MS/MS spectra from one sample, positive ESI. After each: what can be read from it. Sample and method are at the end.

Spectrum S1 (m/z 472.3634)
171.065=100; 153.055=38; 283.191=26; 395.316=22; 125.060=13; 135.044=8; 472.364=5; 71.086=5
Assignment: C26H50NO6+; most likely C26H46O6 as [M+NH4]+. No structure assigned. Retention time: 13.8 min.
Annotated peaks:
  472.364: precursor
  395.316: C24H43O4+ (C2H7NO2 lost)
  283.191: C16H27O4+
  171.065: C8H11O4+
  153.055: C8H9O3+
  135.044: C8H7O2+
  125.060: C7H9O2+
  71.086: C5H11+

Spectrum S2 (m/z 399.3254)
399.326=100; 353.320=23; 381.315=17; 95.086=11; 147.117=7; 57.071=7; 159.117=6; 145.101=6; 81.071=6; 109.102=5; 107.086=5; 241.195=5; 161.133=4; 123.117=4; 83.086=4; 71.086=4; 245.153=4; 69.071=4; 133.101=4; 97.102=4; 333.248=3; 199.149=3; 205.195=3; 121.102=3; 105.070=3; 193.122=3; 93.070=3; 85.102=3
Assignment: Ion formula C27H43O2+; adduct and structure open. Retention time: 14.0 min.
Annotated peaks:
  399.326: precursor
  381.315: C27H41O+ (H2O lost)
  353.320: C26H41+ (CH2O2 lost)
  241.195: C18H25+
  205.195: C15H25+
  199.149: C15H19+
  193.122: C12H17O2+
  161.133: C12H17+
  159.117: C12H15+
  147.117: C11H15+
  145.101: C11H13+
  133.101: C10H13+
  123.117: C9H15+
  121.102: C9H13+
  109.102: C8H13+
  107.086: C8H11+
  105.070: C8H9+
  97.102: C7H13+
  95.086: C7H11+
  93.070: C7H9+
  85.102: C6H13+
  83.086: C6H11+
  81.071: C6H9+
  71.086: C5H11+
  69.071: C5H9+
  57.071: C4H9+

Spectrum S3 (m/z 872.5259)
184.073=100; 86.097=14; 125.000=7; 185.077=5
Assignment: Not annotated. Retention time: 13.6 min.

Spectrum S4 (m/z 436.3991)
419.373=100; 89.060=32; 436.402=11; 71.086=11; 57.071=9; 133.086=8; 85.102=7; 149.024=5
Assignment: C24H54NO5+; most likely C24H50O5 as [M+NH4]+. No structure assigned. Retention time: 13.9 min.
Annotated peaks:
  436.402: precursor
  419.373: C24H51O5+ (NH3 lost)
  85.102: C6H13+
  71.086: C5H11+
  57.071: C4H9+
Structure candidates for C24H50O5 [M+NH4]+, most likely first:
  2-[2-[2-(2-hexadecoxyethoxy)ethoxy]ethoxy]ethanol, CCCCCCCCCCCCCCCCOCCOCCOCCOCCO: 49%
  something else: 51%

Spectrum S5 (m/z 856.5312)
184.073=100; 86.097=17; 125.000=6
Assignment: No confident match or formula. Retention time: 13.7 min.

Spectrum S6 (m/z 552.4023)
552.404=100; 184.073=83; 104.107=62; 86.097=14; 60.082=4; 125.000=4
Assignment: Level 3: LPC 20:0 | C28H58NO7P | [M+H]+. Branching and the place of the chain on the backbone are not determined. Retention time: 14.0 min.
Annotated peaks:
  552.404: precursor
  125.000: C2H6O4P+
  104.107: C5H14NO+
  86.097: C5H12N+
  60.082: C3H10N+

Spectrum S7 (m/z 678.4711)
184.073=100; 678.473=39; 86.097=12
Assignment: Ion formula C35H69NO9P+; adduct and structure open. Retention time: 13.6 min.
Annotated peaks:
  678.473: precursor
  86.097: C5H12N+

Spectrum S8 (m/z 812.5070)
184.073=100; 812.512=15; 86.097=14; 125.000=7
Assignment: Not annotated. Retention time: 13.9 min.

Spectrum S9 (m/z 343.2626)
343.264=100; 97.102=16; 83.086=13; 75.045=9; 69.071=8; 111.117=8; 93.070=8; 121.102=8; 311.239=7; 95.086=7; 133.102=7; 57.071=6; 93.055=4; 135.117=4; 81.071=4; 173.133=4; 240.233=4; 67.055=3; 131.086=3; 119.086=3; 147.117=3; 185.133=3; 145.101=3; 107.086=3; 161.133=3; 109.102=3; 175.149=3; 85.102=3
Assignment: Ion formula C23H35O2+; adduct and structure open. Retention time: 13.9 min.
Annotated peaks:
  343.264: precursor
  311.239: C22H31O+ (CH4O lost)
  185.133: C14H17+
  175.149: C13H19+
  173.133: C13H17+
  161.133: C12H17+
  147.117: C11H15+
  145.101: C11H13+
  135.117: C10H15+
  133.102: C10H13+
  131.086: C10H11+
  121.102: C9H13+
  119.086: C9H11+
  111.117: C8H15+
  109.102: C8H13+
  107.086: C8H11+
  97.102: C7H13+
  95.086: C7H11+
  93.070: C7H9+
  85.102: C6H13+
  83.086: C6H11+
  81.071: C6H9+
  75.045: C3H7O2+
  69.071: C5H9+
  67.055: C5H7+
  57.071: C4H9+

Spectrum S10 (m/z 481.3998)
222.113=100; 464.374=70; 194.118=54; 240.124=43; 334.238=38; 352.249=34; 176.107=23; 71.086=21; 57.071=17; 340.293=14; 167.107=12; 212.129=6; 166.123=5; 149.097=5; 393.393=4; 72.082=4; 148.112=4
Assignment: Ion formula C28H53N2O4+; adduct and structure open. Retention time: 14.0 min.
Annotated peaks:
  464.374: C28H50NO4+ (NH3 lost)
  352.249: C20H34NO4+
  240.124: C12H18NO4+
  222.113: C12H16NO3+
  212.129: C11H18NO3+
  194.118: C11H16NO2+
  176.107: C11H14NO+
  167.107: C10H15O2+
  166.123: C10H16NO+
  149.097: C10H13O+
  148.112: C10H14N+
  72.082: C4H10N+
  71.086: C5H11+
  57.071: C4H9+

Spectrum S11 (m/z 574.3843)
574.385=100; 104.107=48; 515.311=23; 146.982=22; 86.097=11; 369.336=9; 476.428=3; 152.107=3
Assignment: C28H58NNaO7P+; most likely C28H58NO7P as [M+Na]+. No structure assigned. Retention time: 14.0 min.
Annotated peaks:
  574.385: precursor
  515.311: C25H49NaO7P+ (C3H9N lost)
  152.107: C9H14NO+
  146.982: C2H5NaO4P+
  104.107: C5H14NO+
  86.097: C5H12N+

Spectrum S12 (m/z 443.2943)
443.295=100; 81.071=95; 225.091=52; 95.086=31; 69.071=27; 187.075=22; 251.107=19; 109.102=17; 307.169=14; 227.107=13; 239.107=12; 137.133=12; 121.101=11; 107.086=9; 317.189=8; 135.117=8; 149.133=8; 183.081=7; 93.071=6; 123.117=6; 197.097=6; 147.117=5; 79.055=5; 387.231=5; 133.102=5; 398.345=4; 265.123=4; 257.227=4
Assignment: Ion formula C31H39O2+; adduct and structure open. Retention time: 13.8 min.
Annotated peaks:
  443.295: precursor
  265.123: C18H17O2+
  257.227: C19H29+
  251.107: C17H15O2+
  227.107: C15H15O2+
  225.091: C15H13O2+
  197.097: C14H13O+
  187.075: C12H11O2+
  183.081: C13H11O+
  149.133: C11H17+
  147.117: C11H15+
  137.133: C10H17+
  135.117: C10H15+
  133.102: C10H13+
  123.117: C9H15+
  121.101: C9H13+
  109.102: C8H13+
  107.086: C8H11+
  95.086: C7H11+
  93.071: C7H9+
  81.071: C6H9+
  79.055: C6H7+
  69.071: C5H9+

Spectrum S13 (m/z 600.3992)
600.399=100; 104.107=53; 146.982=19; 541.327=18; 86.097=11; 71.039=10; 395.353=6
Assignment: [M+Na]+ of LPC 22:1, C30H60NO7P. Retention time: 13.9 min.
Annotated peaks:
  600.399: precursor
  541.327: C27H51NaO7P+ (C3H9N lost)
  146.982: C2H5NaO4P+
  104.107: C5H14NO+
  86.097: C5H12N+

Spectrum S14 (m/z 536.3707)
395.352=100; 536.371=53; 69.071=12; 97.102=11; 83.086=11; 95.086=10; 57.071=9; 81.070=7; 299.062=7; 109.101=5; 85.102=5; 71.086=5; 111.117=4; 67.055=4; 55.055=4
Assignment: Level 3: LPE 22:1 | C27H54NO7P | [M+H]+. Double-bond position and branching are not determined. Retention time: 13.9 min.
Annotated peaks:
  536.371: precursor
  395.352: C25H47O3+
  111.117: C8H15+
  109.101: C8H13+
  97.102: C7H13+
  95.086: C7H11+
  85.102: C6H13+
  83.086: C6H11+
  81.070: C6H9+
  71.086: C5H11+
  69.071: C5H9+
  67.055: C5H7+
  57.071: C4H9+
  55.055: C4H7+

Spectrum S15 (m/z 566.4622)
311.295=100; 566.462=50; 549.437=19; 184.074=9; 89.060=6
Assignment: Ion formula probably C30H64NO8+. Retention time: 14.0 min.
Annotated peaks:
  566.462: precursor
  549.437: C30H61O8+ (NH3 lost)
  311.295: C20H39O2+

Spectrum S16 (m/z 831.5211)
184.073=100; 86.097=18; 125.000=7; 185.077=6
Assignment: Unassigned. Retention time: 13.6 min.

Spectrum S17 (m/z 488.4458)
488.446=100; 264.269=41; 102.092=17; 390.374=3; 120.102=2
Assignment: [M+H-H2O]+ of Cer 18:1;O2/14:2, C32H59NO3 (rule-based lipid annotation). Double-bond positions are not determined. Retention time: 13.8 min.
Annotated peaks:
  488.446: precursor
  390.374: C26H48NO+ (C6H10O lost)
  264.269: C18H34N+
  120.102: C5H14NO2+
  102.092: C5H12NO+

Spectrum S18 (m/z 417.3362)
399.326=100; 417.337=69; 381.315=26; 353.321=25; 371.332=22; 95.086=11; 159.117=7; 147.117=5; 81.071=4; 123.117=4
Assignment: C27H45O3+; most likely C27H44O3 as [M+H]+. No structure assigned. Retention time: 14.0 min.
Annotated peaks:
  417.337: precursor
  399.326: C27H43O2+ (H2O lost)
  381.315: C27H41O+ (2 H2O lost)
  371.332: C26H43O+ (CH2O2 lost)
  353.321: C26H41+ (CH2O2 + H2O lost)
  159.117: C12H15+
  147.117: C11H15+
  123.117: C9H15+
  95.086: C7H11+
  81.071: C6H9+

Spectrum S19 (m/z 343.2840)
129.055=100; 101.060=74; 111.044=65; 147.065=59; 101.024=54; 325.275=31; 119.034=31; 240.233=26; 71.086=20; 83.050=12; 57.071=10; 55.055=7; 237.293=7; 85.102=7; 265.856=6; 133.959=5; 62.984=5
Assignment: C20H39O4+; most likely C20H38O4 as [M+H]+. No structure assigned. Class: Fatty Acyls. Retention time: 13.6 min.
Annotated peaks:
  325.275: C20H37O3+ (H2O lost)
  147.065: C6H11O4+
  129.055: C6H9O3+
  119.034: C4H7O4+
  111.044: C6H7O2+
  101.060: C5H9O2+
  101.024: C4H5O3+
  85.102: C6H13+
  83.050: C5H7O+
  71.086: C5H11+
  57.071: C4H9+
  55.055: C4H7+
Structure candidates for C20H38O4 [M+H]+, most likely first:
  6-oxo-6-tetradecoxyhexanoic acid, CCCCCCCCCCCCCCOC(=O)CCCCC(=O)O: 15%
  something else: 85%

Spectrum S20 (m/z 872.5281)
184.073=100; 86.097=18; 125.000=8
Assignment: Unassigned. Retention time: 13.8 min.

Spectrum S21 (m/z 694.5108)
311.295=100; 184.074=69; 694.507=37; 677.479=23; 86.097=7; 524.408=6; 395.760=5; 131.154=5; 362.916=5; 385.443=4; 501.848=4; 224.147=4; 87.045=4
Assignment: Unassigned. Retention time: 13.6 min.

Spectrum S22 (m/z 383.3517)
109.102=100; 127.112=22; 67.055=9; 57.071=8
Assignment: Ion formula C24H47O3+; adduct and structure open. Retention time: 14.0 min.
Annotated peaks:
  127.112: C8H15O+
  109.102: C8H13+
  67.055: C5H7+
  57.071: C4H9+

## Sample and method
Organism or sample type: Mus musculus
Mass spectrometer: Q Exactive
Study design: LC-MS/MS data from mouse whole brain lipid extracts and lipid standard mixes were acquired to support FDR-controlled metabolite annotation for imaging mass spectrometry. The runs differ mainly in collision energy and sample type (brain extract vs standard mix).
Method: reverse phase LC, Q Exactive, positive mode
Material: whole brain
Genotype: wild type
Extract: chloroform lipid extract, 3x diluted
Study: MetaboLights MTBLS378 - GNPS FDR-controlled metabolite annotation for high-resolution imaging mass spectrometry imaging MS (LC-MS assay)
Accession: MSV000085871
